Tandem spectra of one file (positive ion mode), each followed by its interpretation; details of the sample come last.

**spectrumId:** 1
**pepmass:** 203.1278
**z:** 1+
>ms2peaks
- 111.0441;100% "C6H7O2+ loss of C4H12O2"
- 115.0754;80% "C6H11O2+ loss of C4H8O2"
- 143.0704;78% "C7H11O3+ loss of C3H8O"
- 161.0810;73% "C7H13O4+ loss of C3H6"
- 129.0546;63% "C6H9O3+ loss of C4H10O"
- 83.0857;19% "C6H11+"
- 83.0493;16% "C5H7O+"
- 111.0805;16% "C7H11O+ loss of C3H8O3"
- 189.1122;16% "C9H17O4+ loss of CH2"
- 101.0598;14% "C5H9O2+"
- 97.0649;13% "C6H9O+"
- 147.0653;12% "C6H11O4+ loss of C4H8"
- 157.0862;9% "C8H13O3+ loss of C2H6O"
- 139.0754;9% "C8H11O2+ loss of C2H8O2"
- 143.1067;4% "C8H15O2+ loss of C2H4O2"
- 171.1016;4%
$$$$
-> Likely formula C10H18O4 ([M+H]+, ion C10H19O4+). Likely class: Fatty Acyls. Estimated probability 0.96. Eluted at 8.4 min.

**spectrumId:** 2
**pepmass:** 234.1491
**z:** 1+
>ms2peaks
- 114.0915;100% "C6H12NO+"
- 126.0915;81% "C7H12NO+"
- 121.0649;45% "C8H9O+"
- 234.1490;28% "precursor"
- 98.0965;26% "C6H12N+"
- 217.1071;17%
- 173.0811;8%
- 155.0703;7%
- 111.0441;5% "C6H7O2+"
$$$$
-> Ion formula C14H20NO2+; adduct and structure open. Estimated probability 0.99. Eluted at 8.5 min.

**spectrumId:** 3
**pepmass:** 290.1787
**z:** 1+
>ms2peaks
- 273.1522;100% "C14H25O3S+ loss of NH3"
- 189.1639;33% "C14H21+"
- 255.1412;12% "C14H23O2S+ loss of H2O + NH3"
- 191.1796;10% "C14H23+ loss of H5NO3S"
- 207.1747;9% "C14H23O+ loss of H5NO2S"
- 290.1810;6% "precursor"
- 147.1169;6% "C11H15+"
- 149.1328;6% "C11H17+"
- 133.1013;6% "C10H13+"
- 161.1325;5% "C12H17+"
- 95.0856;4%
- 119.0857;4%
- 187.1485;3%
- 121.1012;3%
- 135.1169;2%
- 109.1015;2%
- 205.1593;2%
$$$$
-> Likely formula C14H24O3S ([M+NH4]+, ion C14H28NO3S+). Estimated probability 0.97. Eluted at 8.5 min.

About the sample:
Source given for the study: environmental samples
Mass spectrometer: Q Exactive
Material: reef water dissolved organic matter
Setting: coral reef
Title: Moorea2021 Diel PearlJam Recharge
